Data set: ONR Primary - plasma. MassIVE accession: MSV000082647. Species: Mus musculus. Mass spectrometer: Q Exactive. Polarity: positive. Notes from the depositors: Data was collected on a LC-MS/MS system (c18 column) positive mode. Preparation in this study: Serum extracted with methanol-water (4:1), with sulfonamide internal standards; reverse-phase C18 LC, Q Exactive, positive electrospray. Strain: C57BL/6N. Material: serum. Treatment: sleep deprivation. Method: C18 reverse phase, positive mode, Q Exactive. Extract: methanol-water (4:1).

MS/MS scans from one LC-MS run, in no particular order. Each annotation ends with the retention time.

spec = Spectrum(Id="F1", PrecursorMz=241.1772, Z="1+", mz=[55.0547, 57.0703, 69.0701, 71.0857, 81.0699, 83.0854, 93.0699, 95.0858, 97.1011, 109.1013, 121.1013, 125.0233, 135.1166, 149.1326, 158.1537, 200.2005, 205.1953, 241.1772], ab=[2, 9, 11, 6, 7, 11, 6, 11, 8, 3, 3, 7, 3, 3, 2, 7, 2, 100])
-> Ion C12H26NaO3+, likely [M+Na]+ of C12H26O3; structure open. This ion alone may not settle the call. Estimated probability 0.93. RT 5.8 min.
Peak formulas, by exact mass: m/z 241.1772 C12H26NaO3+ precursor | m/z 149.1326 C11H17+ loss of CH9NaO3 | m/z 135.1166 C10H15+ loss of C2H11NaO3 | m/z 121.1013 C9H13+ loss of C3H13NaO3 | m/z 109.1013 C8H13+ loss of C4H13NaO3 | m/z 97.1011 C7H13+ loss of C5H13NaO3 | m/z 95.0858 C7H11+ loss of C5H15NaO3 | m/z 93.0699 C7H9+ loss of C5H17NaO3 | m/z 83.0854 C6H11+ loss of C6H15NaO3 | m/z 81.0699 C6H9+ loss of C6H17NaO3 | m/z 71.0857 C5H11+ loss of C7H15NaO3 | m/z 69.0701 C5H9+ loss of C7H17NaO3 | m/z 57.0703 C4H9+ loss of C8H17NaO3 | m/z 55.0547 C4H7+ loss of C8H19NaO3

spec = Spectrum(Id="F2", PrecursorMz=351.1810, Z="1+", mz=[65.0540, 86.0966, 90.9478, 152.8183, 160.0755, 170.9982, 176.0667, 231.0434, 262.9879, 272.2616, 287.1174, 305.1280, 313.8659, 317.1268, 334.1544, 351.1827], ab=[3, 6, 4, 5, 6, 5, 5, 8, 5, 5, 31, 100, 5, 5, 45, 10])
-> Ion C20H23N4O2+, likely [M+H]+ of C20H22N4O2; structure open. Estimated probability 0.94. RT 0.4 min.
Ranked candidates for C20H22N4O2 [M+H]+: NCCc1c[nH]c2ccc(O)c(-c3c(O)ccc4[nH]cc(CCN)c34)c12, p=0.35 | NCCc1cn(-c2c(O)ccc3[nH]cc(CCN)c23)c2ccc(O)cc12, p=0.08 | NCCc1c(-c2c(O)ccc3[nH]cc(CCN)c23)[nH]c2ccc(O)cc12, p=0.06 | not listed, p=0.51
Peak formulas, by exact mass: m/z 351.1827 C20H23N4O2+ precursor | m/z 334.1544 C20H20N3O2+ loss of NH3 | m/z 305.1280 C19H17N2O2+ loss of CH6N2 | m/z 287.1174 C19H15N2O+ loss of CH8N2O | m/z 160.0755 C10H10NO+ loss of C10H13N3O | m/z 86.0966 C5H12N+

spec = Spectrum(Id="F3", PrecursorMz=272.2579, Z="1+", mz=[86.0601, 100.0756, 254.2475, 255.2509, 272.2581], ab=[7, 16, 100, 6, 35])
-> Ion C16H34NO2+, likely [M+H]+ of C16H33NO2; structure open. Estimated probability 0.81. RT 5.2 min.
Ranked candidates for C16H33NO2 [M+H]+: CCCCCCCCCCCCN1CCOC(O)C1 (in silico), p=0.11 | not listed, p=0.89
Peak formulas, by exact mass: m/z 272.2581 C16H34NO2+ precursor | m/z 254.2475 C16H32NO+ loss of H2O | m/z 100.0756 C5H10NO+ loss of C11H24O | m/z 86.0601 C4H8NO+ loss of C12H26O

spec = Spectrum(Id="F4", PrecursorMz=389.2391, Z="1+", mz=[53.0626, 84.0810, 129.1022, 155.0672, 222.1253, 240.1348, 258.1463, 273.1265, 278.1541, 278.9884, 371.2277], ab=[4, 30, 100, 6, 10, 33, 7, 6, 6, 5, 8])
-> Ion C17H33N4O6+, likely [M+H]+ of C17H32N4O6; structure open. Estimated probability 0.97. RT 1.4 min.
Ranked candidates for C17H32N4O6 [M+H]+: Glu-Lys-Leu, CC(C)CC(NC(=O)C(CCCCN)NC(=O)C(N)CCC(=O)O)C(=O)O, p=0.14 | Glu-Lys-Ile, CCC(C)C(NC(=O)C(CCCCN)NC(=O)C(N)CCC(=O)O)C(=O)O, p=0.05 | not listed, p=0.81
Peak formulas, by exact mass: m/z 371.2277 C17H31N4O5+ loss of H2O | m/z 240.1348 C11H18N3O3+ loss of C6H15NO3 | m/z 155.0672 C3H11N2O5+ | m/z 129.1022 C6H13N2O+ | m/z 84.0810 C5H10N+

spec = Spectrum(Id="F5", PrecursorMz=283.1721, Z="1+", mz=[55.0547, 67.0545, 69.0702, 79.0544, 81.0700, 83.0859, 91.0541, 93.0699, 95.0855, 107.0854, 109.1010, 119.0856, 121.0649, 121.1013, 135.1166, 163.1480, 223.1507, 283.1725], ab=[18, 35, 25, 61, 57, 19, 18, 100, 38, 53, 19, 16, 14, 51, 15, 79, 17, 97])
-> Ion formula C16H27O2S+; adduct and structure open. This ion alone may not settle the call. Estimated probability 0.90. RT 4.9 min.
Peak formulas, by exact mass: m/z 283.1725 C16H27O2S+ precursor | m/z 223.1507 C14H23S+ loss of C2H4O2 | m/z 163.1480 C12H19+ loss of C4H8O2S | m/z 135.1166 C10H15+ loss of C6H12O2S | m/z 121.1013 C9H13+ loss of C7H14O2S | m/z 121.0649 C8H9O+ loss of C8H18OS | m/z 119.0856 C9H11+ loss of C7H16O2S | m/z 109.1010 C8H13+ loss of C8H14O2S | m/z 107.0854 C8H11+ loss of C8H16O2S | m/z 95.0855 C7H11+ loss of C9H16O2S | m/z 93.0699 C7H9+ loss of C9H18O2S | m/z 91.0541 C7H7+ loss of C9H20O2S | m/z 83.0859 C6H11+ | m/z 81.0700 C6H9+ | m/z 79.0544 C6H7+ | m/z 69.0702 C5H9+ | m/z 67.0545 C5H7+ | m/z 55.0547 C4H7+

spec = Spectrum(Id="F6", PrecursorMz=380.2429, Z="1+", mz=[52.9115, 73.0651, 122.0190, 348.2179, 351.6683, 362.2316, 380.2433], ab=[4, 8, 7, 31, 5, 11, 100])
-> Ion C21H34NO5+, likely [M+H]+ of C21H33NO5; structure open. Estimated probability 0.78. RT 4.3 min.
Peak formulas, by exact mass: m/z 380.2433 C21H34NO5+ precursor | m/z 362.2316 C21H32NO4+ loss of H2O | m/z 348.2179 C20H30NO4+ loss of CH4O | m/z 73.0651 C4H9O+

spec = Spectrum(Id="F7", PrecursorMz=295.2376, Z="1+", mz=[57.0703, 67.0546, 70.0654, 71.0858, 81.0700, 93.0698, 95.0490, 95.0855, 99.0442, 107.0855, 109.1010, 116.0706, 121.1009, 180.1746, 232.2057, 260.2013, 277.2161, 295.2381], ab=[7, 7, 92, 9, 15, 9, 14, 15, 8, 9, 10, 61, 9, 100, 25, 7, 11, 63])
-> Best ion formula, uncertain: C17H31N2O2+. This ion alone may not settle the call. Estimated probability 0.67. RT 5.0 min.
Peak formulas, by exact mass: m/z 295.2381 C17H31N2O2+ precursor | m/z 260.2013 C17H26NO+ loss of H2O + NH3 | m/z 232.2057 C16H26N+ loss of CH5NO2 | m/z 180.1746 C12H22N+ loss of C5H9NO2 | m/z 121.1009 C9H13+ loss of C8H18N2O2 | m/z 116.0706 C5H10NO2+ loss of C12H21N | m/z 109.1010 C8H13+ loss of C9H18N2O2 | m/z 107.0855 C8H11+ loss of C9H20N2O2 | m/z 99.0442 C5H7O2+ loss of C12H24N2 | m/z 95.0855 C7H11+ | m/z 95.0490 C6H7O+ | m/z 93.0698 C7H9+ | m/z 81.0700 C6H9+ | m/z 71.0858 C5H11+ | m/z 70.0654 C4H8N+ | m/z 67.0546 C5H7+ | m/z 57.0703 C4H9+

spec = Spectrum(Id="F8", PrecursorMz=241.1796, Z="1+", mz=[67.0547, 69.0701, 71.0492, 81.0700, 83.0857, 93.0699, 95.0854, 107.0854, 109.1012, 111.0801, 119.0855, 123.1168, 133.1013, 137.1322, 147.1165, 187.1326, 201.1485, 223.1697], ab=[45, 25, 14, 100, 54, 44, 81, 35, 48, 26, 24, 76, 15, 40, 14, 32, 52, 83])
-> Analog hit: FA 18:2;O | [M+H]+ | delta -56.0626 | -C4H8. That gives C14H24O3 ([M+H]+). The formula is firmer than the structure. RT 4.8 min.
Peak formulas, by exact mass: m/z 223.1697 C14H23O2+ loss of H2O | m/z 147.1165 C11H15+ loss of C3H10O3 | m/z 137.1322 C10H17+ loss of C4H8O3 | m/z 123.1168 C9H15+ loss of C5H10O3 | m/z 119.0855 C9H11+ loss of C5H14O3 | m/z 111.0801 C7H11O+ loss of C7H14O2 | m/z 109.1012 C8H13+ loss of C6H12O3 | m/z 107.0854 C8H11+ loss of C6H14O3 | m/z 95.0854 C7H11+ loss of C7H14O3 | m/z 93.0699 C7H9+ loss of C7H16O3 | m/z 83.0857 C6H11+ loss of C8H14O3 | m/z 81.0700 C6H9+ loss of C8H16O3 | m/z 71.0492 C4H7O+ loss of C10H18O2 | m/z 69.0701 C5H9+ loss of C9H16O3 | m/z 67.0547 C5H7+ loss of C9H18O3

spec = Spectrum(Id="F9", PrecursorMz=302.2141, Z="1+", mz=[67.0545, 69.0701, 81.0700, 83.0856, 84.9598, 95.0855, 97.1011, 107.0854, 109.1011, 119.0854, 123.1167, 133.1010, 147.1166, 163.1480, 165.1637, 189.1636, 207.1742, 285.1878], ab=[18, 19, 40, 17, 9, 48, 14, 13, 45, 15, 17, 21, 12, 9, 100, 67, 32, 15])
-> Best ion formula, uncertain: C16H32NO2S+. Estimated probability 0.81. RT 5.2 min.
Peak formulas, by exact mass: m/z 285.1878 C16H29O2S+ loss of NH3 | m/z 207.1742 C14H23O+ loss of C2H9NOS | m/z 189.1636 C14H21+ loss of C2H11NO2S | m/z 165.1637 C12H21+ loss of C4H11NO2S | m/z 163.1480 C12H19+ loss of C4H13NO2S | m/z 147.1166 C11H15+ loss of C5H17NO2S | m/z 133.1010 C10H13+ loss of C6H19NO2S | m/z 123.1167 C9H15+ loss of C7H17NO2S | m/z 119.0854 C9H11+ loss of C7H21NO2S | m/z 109.1011 C8H13+ loss of C8H19NO2S | m/z 107.0854 C8H11+ loss of C8H21NO2S | m/z 97.1011 C7H13+ | m/z 95.0855 C7H11+ | m/z 83.0856 C6H11+ | m/z 81.0700 C6H9+ | m/z 69.0701 C5H9+ | m/z 67.0545 C5H7+

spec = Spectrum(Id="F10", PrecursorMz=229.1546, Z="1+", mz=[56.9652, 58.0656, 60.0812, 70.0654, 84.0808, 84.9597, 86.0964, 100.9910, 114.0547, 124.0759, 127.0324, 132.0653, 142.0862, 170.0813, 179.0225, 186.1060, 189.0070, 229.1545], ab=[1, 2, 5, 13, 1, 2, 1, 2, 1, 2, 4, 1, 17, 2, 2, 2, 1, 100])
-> Ion formula C11H21N2O3+; adduct and structure open. Class: Carboxylic acids and derivatives. Estimated probability 0.99. RT 0.4 min.
Ranked candidates for C11H20N2O3 [M]+: Tmap, CC(C(=O)N1CCCC1C(=O)[O-])[N+](C)(C)C, p=0.30 | not listed, p=0.70
Peak formulas, by exact mass: m/z 229.1545 C11H21N2O3+ precursor | m/z 170.0813 C8H12NO3+ loss of C3H9N | m/z 142.0862 C7H12NO2+ loss of C4H9NO | m/z 132.0653 C5H10NO3+ loss of C6H11N | m/z 124.0759 C7H10NO+ loss of C4H11NO2 | m/z 114.0547 C5H8NO2+ loss of C6H13NO | m/z 86.0964 C5H12N+ loss of C6H9NO3 | m/z 84.0808 C5H10N+ loss of C6H11NO3 | m/z 70.0654 C4H8N+ loss of C7H13NO3 | m/z 60.0812 C3H10N+ loss of C8H11NO3 | m/z 58.0656 C3H8N+ loss of C8H13NO3

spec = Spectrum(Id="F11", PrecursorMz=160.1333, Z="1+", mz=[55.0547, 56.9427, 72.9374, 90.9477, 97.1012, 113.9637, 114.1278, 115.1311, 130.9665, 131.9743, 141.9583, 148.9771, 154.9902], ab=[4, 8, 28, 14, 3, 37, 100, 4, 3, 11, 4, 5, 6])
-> Ion formula C8H18NO2+; adduct and structure open. Class: Carboxylic acids and derivatives. Estimated probability 0.98. RT 2.1 min.
Peak formulas, by exact mass: m/z 114.1278 C7H16N+ loss of CH2O2

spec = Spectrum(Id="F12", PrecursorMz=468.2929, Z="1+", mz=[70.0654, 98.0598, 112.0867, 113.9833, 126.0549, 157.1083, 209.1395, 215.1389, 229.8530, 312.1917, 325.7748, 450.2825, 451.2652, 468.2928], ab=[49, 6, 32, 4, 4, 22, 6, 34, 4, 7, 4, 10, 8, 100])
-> Ion C21H38N7O5+, likely [M+H]+ of C21H37N7O5; structure open. Class: Polypeptides. Estimated probability 0.98. RT 0.5 min.
Ranked candidates for C21H37N7O5 [M+H]+: CC(C)C(NC(=O)C1CCCN1C(=O)C1CCCN1C(=O)C(N)CCCNC(=N)N)C(=O)O (in silico), p=0.21 | not listed, p=0.79
Peak formulas, by exact mass: m/z 468.2928 C21H38N7O5+ precursor | m/z 451.2652 C21H35N6O5+ loss of NH3 | m/z 450.2825 C21H36N7O4+ loss of H2O | m/z 312.1917 C15H26N3O4+ loss of C6H12N4O | m/z 215.1389 C10H19N2O3+ | m/z 209.1395 C10H17N4O+ | m/z 157.1083 C6H13N4O+ | m/z 126.0549 C6H8NO2+ | m/z 112.0867 C5H10N3+ | m/z 98.0598 C5H8NO+ | m/z 70.0654 C4H8N+

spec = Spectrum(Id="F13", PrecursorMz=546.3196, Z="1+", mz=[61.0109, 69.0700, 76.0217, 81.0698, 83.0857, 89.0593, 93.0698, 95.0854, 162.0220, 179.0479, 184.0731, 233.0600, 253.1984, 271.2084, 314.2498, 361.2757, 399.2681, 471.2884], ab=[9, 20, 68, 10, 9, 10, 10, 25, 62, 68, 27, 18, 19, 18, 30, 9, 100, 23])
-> Ion C26H48N3O7S+, likely [M+H]+ of C26H47N3O7S; structure open. Class: Carboxylic acids and derivatives. Estimated probability 0.91. RT 5.9 min.
Peak formulas, by exact mass: m/z 471.2884 C24H43N2O5S+ loss of C2H5NO2 | m/z 399.2681 C21H39N2O3S+ loss of C5H9NO4 | m/z 314.2498 C18H36NOS+ | m/z 271.2084 C16H31OS+ | m/z 253.1984 C16H29S+ | m/z 233.0600 C16H9O2+ | m/z 184.0731 C9H12O4+• | m/z 179.0479 C5H11N2O3S+ | m/z 162.0220 C5H8NO3S+ | m/z 95.0854 C7H11+ | m/z 93.0698 C7H9+ | m/z 83.0857 C6H11+ | m/z 81.0698 C6H9+ | m/z 76.0217 C2H6NS+ | m/z 69.0700 C5H9+ | m/z 61.0109 C2H5S+

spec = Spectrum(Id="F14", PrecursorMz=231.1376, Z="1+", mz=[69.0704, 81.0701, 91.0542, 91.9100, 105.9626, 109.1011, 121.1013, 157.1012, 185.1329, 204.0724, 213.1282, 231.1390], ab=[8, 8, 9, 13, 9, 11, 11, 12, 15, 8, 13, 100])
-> Ion formula C15H19O2+; adduct and structure open. Estimated probability 1.00. RT 4.6 min.
Peak formulas, by exact mass: m/z 231.1390 C15H19O2+ precursor | m/z 213.1282 C15H17O+ loss of H2O | m/z 185.1329 C14H17+ loss of CH2O2 | m/z 157.1012 C12H13+ loss of C3H6O2 | m/z 121.1013 C9H13+ loss of C6H6O2 | m/z 109.1011 C8H13+ loss of C7H6O2 | m/z 91.0542 C7H7+ loss of C8H12O2 | m/z 81.0701 C6H9+ loss of C9H10O2 | m/z 69.0704 C5H9+ loss of C10H10O2

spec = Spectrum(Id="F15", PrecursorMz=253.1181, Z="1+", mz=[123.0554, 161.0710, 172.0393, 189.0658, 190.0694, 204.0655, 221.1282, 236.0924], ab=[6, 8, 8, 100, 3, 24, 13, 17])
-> Ion formula C12H17N2O4+; adduct and structure open. Estimated probability 0.98. RT 3.2 min.
Peak formulas, by exact mass: m/z 236.0924 C12H14NO4+ loss of NH3 | m/z 204.0655 C11H10NO3+ loss of CH7NO | m/z 189.0658 C10H9N2O2+ loss of C2H8O2 | m/z 172.0393 C10H6NO2+ loss of C2H11NO2 | m/z 161.0710 C9H9N2O+ loss of C3H8O3 | m/z 123.0554 C6H7N2O+ loss of C6H10O3

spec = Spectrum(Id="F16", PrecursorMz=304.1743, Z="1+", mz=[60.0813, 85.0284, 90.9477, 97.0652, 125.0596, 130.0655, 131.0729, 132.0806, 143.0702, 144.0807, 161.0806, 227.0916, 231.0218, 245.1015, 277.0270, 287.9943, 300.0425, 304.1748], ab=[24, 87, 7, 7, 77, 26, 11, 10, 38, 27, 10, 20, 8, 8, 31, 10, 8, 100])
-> [M+H]+ of CAR 7:1;O2, C14H25NO6 (rule-based lipid annotation). RT 1.0 min.
Peak formulas, by exact mass: m/z 304.1748 C14H26NO6+ precursor | m/z 245.1015 C11H17O6+ loss of C3H9N | m/z 227.0916 C11H15O5+ loss of C3H11NO | m/z 161.0806 C7H13O4+ loss of C7H13NO2 | m/z 144.0807 C10H10N+ loss of C4H16O6 | m/z 143.0702 C7H11O3+ loss of C7H15NO3 | m/z 132.0806 C9H10N+ loss of C5H16O6 | m/z 131.0729 C9H9N+• | m/z 130.0655 C9H8N+ loss of C5H18O6 | m/z 125.0596 C7H9O2+ loss of C7H17NO4 | m/z 97.0652 C6H9O+ | m/z 85.0284 C4H5O2+ | m/z 60.0813 C3H10N+

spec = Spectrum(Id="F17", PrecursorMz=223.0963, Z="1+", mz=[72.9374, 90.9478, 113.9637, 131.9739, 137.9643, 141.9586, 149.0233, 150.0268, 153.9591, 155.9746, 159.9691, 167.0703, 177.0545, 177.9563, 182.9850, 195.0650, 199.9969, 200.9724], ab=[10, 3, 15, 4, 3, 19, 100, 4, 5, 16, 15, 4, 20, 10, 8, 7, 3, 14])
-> Diethyl phthalate, CCOC(=O)c1ccccc1C(=O)OCC; C12H14O4, [M+H]+. No standard was run. Estimated probability 0.92. RT 5.0 min.
Ranked candidates for C12H14O4 [M+H]+: Diethyl phthalate, CCOC(=O)c1ccccc1C(=O)OCC, p=0.92 | not listed, p=0.08
Peak formulas, by exact mass: m/z 195.0650 C10H11O4+ loss of C2H4 | m/z 177.0545 C10H9O3+ loss of C2H6O | m/z 167.0703 C9H11O3+ loss of C3H4O | m/z 149.0233 C8H5O3+ loss of C4H10O

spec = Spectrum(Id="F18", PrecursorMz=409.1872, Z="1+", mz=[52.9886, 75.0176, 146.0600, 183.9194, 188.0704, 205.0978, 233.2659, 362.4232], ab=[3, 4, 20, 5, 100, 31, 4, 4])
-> Ion formula C22H25N4O4+; adduct and structure open. Estimated probability 0.99. RT 0.9 min.
Ranked candidates for C11H12N2O2 [2M+H]+: Tryptophan, NC(Cc1c[nH]c2ccccc12)C(=O)O, p=0.30 | not listed, p=0.70
Peak formulas, by exact mass: m/z 205.0978 C11H13N2O2+ | m/z 188.0704 C11H10NO2+ | m/z 146.0600 C9H8NO+

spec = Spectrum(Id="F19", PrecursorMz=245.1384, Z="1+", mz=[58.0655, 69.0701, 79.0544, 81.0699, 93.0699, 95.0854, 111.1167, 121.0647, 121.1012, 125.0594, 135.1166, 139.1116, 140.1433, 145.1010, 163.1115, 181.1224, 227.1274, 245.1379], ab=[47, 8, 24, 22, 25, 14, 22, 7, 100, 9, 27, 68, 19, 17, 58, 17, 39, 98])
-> Ion C12H21O5+, likely [M+H]+ of C12H20O5; structure open. Estimated probability 0.91. RT 4.2 min.
Ranked candidates for C12H20O5 [M+H]+: Pandangolide 1a, CC1CCCCCC(O)C(=O)C(O)CC(=O)O1, p=0.09 | 6-[5-(carboxymethyl)oxolan-2-yl]hexanoic acid, O=C(O)CCCCCC1CCC(CC(=O)O)O1, p=0.05 | O=C(O)CCCCCCCC1OC(=O)CC1O, p=0.03 | not listed, p=0.83
Peak formulas, by exact mass: m/z 245.1379 C12H21O5+ precursor | m/z 227.1274 C12H19O4+ loss of H2O | m/z 181.1224 C11H17O2+ loss of CH2O2 + H2O | m/z 163.1115 C11H15O+ loss of CH6O4 | m/z 145.1010 C11H13+ loss of CH8O5 | m/z 139.1116 C9H15O+ loss of C3H6O4 | m/z 135.1166 C10H15+ loss of C2H6O5 | m/z 125.0594 C7H9O2+ loss of C5H12O3 | m/z 121.1012 C9H13+ loss of C3H8O5 | m/z 121.0647 C8H9O+ loss of C4H12O4 | m/z 111.1167 C8H15+ loss of C4H6O5 | m/z 95.0854 C7H11+ loss of C5H10O5 | m/z 93.0699 C7H9+ loss of C5H12O5 | m/z 81.0699 C6H9+ loss of C6H12O5 | m/z 79.0544 C6H7+ loss of C6H14O5 | m/z 69.0701 C5H9+ loss of C7H12O5

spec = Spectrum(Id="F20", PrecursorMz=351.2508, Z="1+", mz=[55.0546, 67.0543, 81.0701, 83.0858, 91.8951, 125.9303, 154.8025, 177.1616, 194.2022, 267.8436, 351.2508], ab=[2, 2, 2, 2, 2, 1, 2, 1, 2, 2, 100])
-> Ion formula C19H36NaO4+; adduct and structure open. This ion alone may not settle the call. Estimated probability 0.96. RT 6.7 min.
Peak formulas, by exact mass: m/z 351.2508 C19H36NaO4+ precursor | m/z 83.0858 C6H11+ | m/z 81.0701 C6H9+ | m/z 67.0543 C5H7+ | m/z 55.0546 C4H7+

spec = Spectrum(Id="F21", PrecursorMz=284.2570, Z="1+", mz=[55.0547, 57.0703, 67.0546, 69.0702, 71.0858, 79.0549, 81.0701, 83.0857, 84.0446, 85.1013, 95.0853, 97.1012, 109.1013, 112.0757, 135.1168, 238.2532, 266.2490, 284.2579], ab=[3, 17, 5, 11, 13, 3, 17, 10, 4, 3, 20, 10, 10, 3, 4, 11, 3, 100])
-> Level 3: related to FA 16:1, with +CH3N (+29.0265 Da). Ion C17H34NO2+, neutral C17H33NO2. The scaffold is a hypothesis. RT 6.5 min.
Peak formulas, by exact mass: m/z 284.2579 C17H34NO2+ precursor | m/z 135.1168 C10H15+ loss of C7H19NO2 | m/z 112.0757 C6H10NO+ loss of C11H24O | m/z 109.1013 C8H13+ loss of C9H21NO2 | m/z 97.1012 C7H13+ loss of C10H21NO2 | m/z 95.0853 C7H11+ loss of C10H23NO2 | m/z 85.1013 C6H13+ loss of C11H21NO2 | m/z 84.0446 C4H6NO+ | m/z 83.0857 C6H11+ | m/z 81.0701 C6H9+ | m/z 79.0549 C6H7+ | m/z 71.0858 C5H11+ | m/z 69.0702 C5H9+ | m/z 67.0546 C5H7+ | m/z 57.0703 C4H9+ | m/z 55.0547 C4H7+

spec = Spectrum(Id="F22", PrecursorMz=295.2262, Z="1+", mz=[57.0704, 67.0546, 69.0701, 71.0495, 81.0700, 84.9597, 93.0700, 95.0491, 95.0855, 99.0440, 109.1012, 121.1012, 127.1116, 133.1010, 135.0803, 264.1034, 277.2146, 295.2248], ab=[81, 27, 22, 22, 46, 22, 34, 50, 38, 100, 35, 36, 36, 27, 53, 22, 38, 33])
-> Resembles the [M+H-H2O]+ spectrum of FA 18:2 (m/z 263.2369); the precursor differs by +O2. That gives C18H31O3+. The scaffold is a hypothesis. RT 5.4 min.
Peak formulas, by exact mass: m/z 295.2248 C18H31O3+ precursor | m/z 133.1010 C10H13+ loss of C8H18O3 | m/z 121.1012 C9H13+ loss of C9H18O3 | m/z 109.1012 C8H13+ loss of C10H18O3 | m/z 99.0440 C5H7O2+ loss of C13H24O | m/z 95.0855 C7H11+ | m/z 95.0491 C6H7O+ | m/z 93.0700 C7H9+ | m/z 81.0700 C6H9+ | m/z 71.0495 C4H7O+ | m/z 69.0701 C5H9+ | m/z 67.0546 C5H7+ | m/z 57.0704 C4H9+

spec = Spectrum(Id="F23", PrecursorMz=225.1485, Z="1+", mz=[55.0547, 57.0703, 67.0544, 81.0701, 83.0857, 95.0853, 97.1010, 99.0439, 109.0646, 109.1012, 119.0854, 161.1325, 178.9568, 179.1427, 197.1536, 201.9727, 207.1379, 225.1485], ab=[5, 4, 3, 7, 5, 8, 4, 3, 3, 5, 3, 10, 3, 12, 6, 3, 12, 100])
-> Ion formula C13H21O3+; adduct and structure open. Estimated probability 1.00. RT 4.8 min.
Peak formulas, by exact mass: m/z 225.1485 C13H21O3+ precursor | m/z 207.1379 C13H19O2+ loss of H2O | m/z 197.1536 C12H21O2+ loss of CO | m/z 179.1427 C12H19O+ loss of CH2O2 | m/z 161.1325 C12H17+ loss of CH2O2 + H2O | m/z 119.0854 C9H11+ loss of C4H10O3 | m/z 109.1012 C8H13+ loss of C5H8O3 | m/z 109.0646 C7H9O+ loss of C6H12O2 | m/z 99.0439 C5H7O2+ loss of C8H14O | m/z 97.1010 C7H13+ loss of C6H8O3 | m/z 95.0853 C7H11+ loss of C6H10O3 | m/z 83.0857 C6H11+ loss of C7H10O3 | m/z 81.0701 C6H9+ loss of C7H12O3 | m/z 67.0544 C5H7+ loss of C8H14O3 | m/z 57.0703 C4H9+ loss of C9H12O3 | m/z 55.0547 C4H7+ loss of C9H14O3

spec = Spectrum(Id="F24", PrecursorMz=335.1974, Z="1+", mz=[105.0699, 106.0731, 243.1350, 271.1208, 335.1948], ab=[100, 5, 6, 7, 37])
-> Ion C19H23N6+, likely [M+H]+ of C19H22N6; structure open. Estimated probability 0.98. RT 4.7 min.
Ranked candidates for C19H22N6 [M+H]+: 2-N,4-N-bis(2-phenylethyl)-1,3,5-triazine-2,4,6-triamine, Nc1nc(NCCc2ccccc2)nc(NCCc2ccccc2)n1, p=0.05 | Cc1ccccc1CNc1nc(N)nc(NCc2ccccc2C)n1 (in silico), p=0.05 | Cc1ccc(CNc2nc(N)nc(NCc3ccc(C)cc3)n2)cc1 (in silico), p=0.03 | not listed, p=0.87
Peak formulas, by exact mass: m/z 335.1948 C19H23N6+ precursor | m/z 243.1350 C12H15N6+ loss of C7H8 | m/z 105.0699 C8H9+

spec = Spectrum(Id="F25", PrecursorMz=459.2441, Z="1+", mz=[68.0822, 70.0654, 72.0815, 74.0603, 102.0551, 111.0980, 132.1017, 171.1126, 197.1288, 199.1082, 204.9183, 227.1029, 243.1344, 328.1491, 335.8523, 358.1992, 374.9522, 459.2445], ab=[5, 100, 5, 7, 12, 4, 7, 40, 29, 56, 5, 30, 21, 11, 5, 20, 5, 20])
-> Ion C20H35N4O8+, likely [M+H]+ of C20H34N4O8; structure open. Estimated probability 0.99. RT 2.4 min.
Ranked candidates for C20H34N4O8 [M+H]+: CC(C)CC(NC(=O)C(CCC(=O)O)NC(=O)C1CCCN1C(=O)C(N)C(C)O)C(=O)O (in silico), p=0.13 | CCC(C)C(NC(=O)C(CCC(=O)O)NC(=O)C1CCCN1C(=O)C(N)C(C)O)C(=O)O (in silico), p=0.04 | not listed, p=0.83
Peak formulas, by exact mass: m/z 459.2445 C20H35N4O8+ precursor | m/z 328.1491 C14H22N3O6+ loss of C6H13NO2 | m/z 243.1344 C11H19N2O4+ | m/z 227.1029 C10H15N2O4+ | m/z 199.1082 C9H15N2O3+ | m/z 197.1288 C10H17N2O2+ | m/z 171.1126 C8H15N2O2+ | m/z 132.1017 C6H14NO2+ | m/z 102.0551 C4H8NO2+ | m/z 74.0603 C3H8NO+ | m/z 72.0815 C4H10N+ | m/z 70.0654 C4H8N+

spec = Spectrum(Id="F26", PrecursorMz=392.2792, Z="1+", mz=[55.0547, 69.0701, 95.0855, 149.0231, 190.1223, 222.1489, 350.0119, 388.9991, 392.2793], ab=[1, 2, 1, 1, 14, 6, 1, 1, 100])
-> Best ion formula, uncertain: C23H38NO4+. Estimated probability 0.77. RT 4.7 min.
Peak formulas, by exact mass: m/z 392.2793 C23H38NO4+ precursor | m/z 222.1489 C13H20NO2+ loss of C10H18O2 | m/z 190.1223 C12H16NO+ | m/z 149.0231 C8H5O3+ | m/z 95.0855 C7H11+ | m/z 69.0701 C5H9+ | m/z 55.0547 C4H7+

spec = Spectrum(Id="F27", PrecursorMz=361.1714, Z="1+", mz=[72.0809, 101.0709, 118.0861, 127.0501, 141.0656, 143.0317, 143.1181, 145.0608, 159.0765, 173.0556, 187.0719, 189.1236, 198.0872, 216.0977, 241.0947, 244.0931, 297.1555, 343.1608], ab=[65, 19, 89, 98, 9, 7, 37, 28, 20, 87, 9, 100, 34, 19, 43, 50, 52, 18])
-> Ion C14H25N4O7+, likely [M+H]+ of C14H24N4O7; structure open. Estimated probability 0.99. RT 0.5 min.
Ranked candidates for C14H24N4O7 [M+H]+: CC(NC(=O)C(CC(=O)O)NC(=O)CN)C(=O)NC(C(=O)O)C(C)C (in silico), p=0.19 | not listed, p=0.81
Peak formulas, by exact mass: m/z 343.1608 C14H23N4O6+ loss of H2O | m/z 297.1555 C13H21N4O4+ loss of CH2O2 + H2O | m/z 244.0931 C9H14N3O5+ loss of C5H11NO2 | m/z 241.0947 C11H15NO5+• | m/z 216.0977 C8H14N3O4+ loss of C6H11NO3 | m/z 198.0872 C8H12N3O3+ loss of C6H13NO4 | m/z 189.1236 C8H17N2O3+ loss of C6H8N2O4 | m/z 187.0719 C7H11N2O4+ loss of C7H14N2O3 | m/z 173.0556 C6H9N2O4+ loss of C8H16N2O3 | m/z 159.0765 C6H11N2O3+ | m/z 145.0608 C5H9N2O3+ | m/z 143.1181 C7H15N2O+ | m/z 141.0656 C6H9N2O2+ | m/z 127.0501 C5H7N2O2+ | m/z 118.0861 C5H12NO2+ | m/z 101.0709 C4H9N2O+ | m/z 72.0809 C4H10N+

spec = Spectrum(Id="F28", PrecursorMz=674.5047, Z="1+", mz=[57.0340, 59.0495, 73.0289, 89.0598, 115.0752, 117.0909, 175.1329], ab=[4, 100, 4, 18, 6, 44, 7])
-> PPG (11), CC(O)COC(C)COC(C)COC(C)COC(C)COC(C)COC(C)COC(C)COC(C)COC(C)COC(C)CO; C33H68O12, [M+NH4]+. No standard was run. Estimated probability 0.93. RT 5.6 min.
Ranked candidates for C33H68O12 [M+NH4]+: PPG (11), CC(O)COC(C)COC(C)COC(C)COC(C)COC(C)COC(C)COC(C)COC(C)COC(C)COC(C)CO, p=0.93 | not listed, p=0.07
Peak formulas, by exact mass: m/z 175.1329 C9H19O3+ | m/z 117.0909 C6H13O2+ | m/z 115.0752 C6H11O2+ | m/z 89.0598 C4H9O2+ | m/z 73.0289 C3H5O2+ | m/z 59.0495 C3H7O+ | m/z 57.0340 C3H5O+

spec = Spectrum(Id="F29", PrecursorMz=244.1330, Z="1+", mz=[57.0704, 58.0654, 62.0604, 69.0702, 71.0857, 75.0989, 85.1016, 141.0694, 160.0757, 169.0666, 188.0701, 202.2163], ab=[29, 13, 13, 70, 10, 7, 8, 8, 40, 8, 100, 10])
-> Ion C15H18NO2+, likely [M+H]+ of C15H17NO2; structure open. Estimated probability 0.94. RT 5.1 min.
Ranked candidates for C15H17NO2 [M+H]+: Monaprenylindole A, CC(C)=CCc1ccc2c(CC(=O)O)c[nH]c2c1, p=0.10 | CC(C)=CCOC(=O)Cc1c[nH]c2ccccc12 (in silico), p=0.06 | not listed, p=0.84
Peak formulas, by exact mass: m/z 188.0701 C11H10NO2+ loss of C4H8 | m/z 160.0757 C10H10NO+ loss of C5H8O | m/z 141.0694 C11H9+ loss of C4H9NO2 | m/z 85.1016 C6H13+ loss of C9H5NO2 | m/z 71.0857 C5H11+ loss of C10H7NO2 | m/z 69.0702 C5H9+ loss of C10H9NO2 | m/z 62.0604 C2H8NO+ loss of C13H10O | m/z 58.0654 C3H8N+ loss of C12H10O2 | m/z 57.0704 C4H9+ loss of C11H9NO2
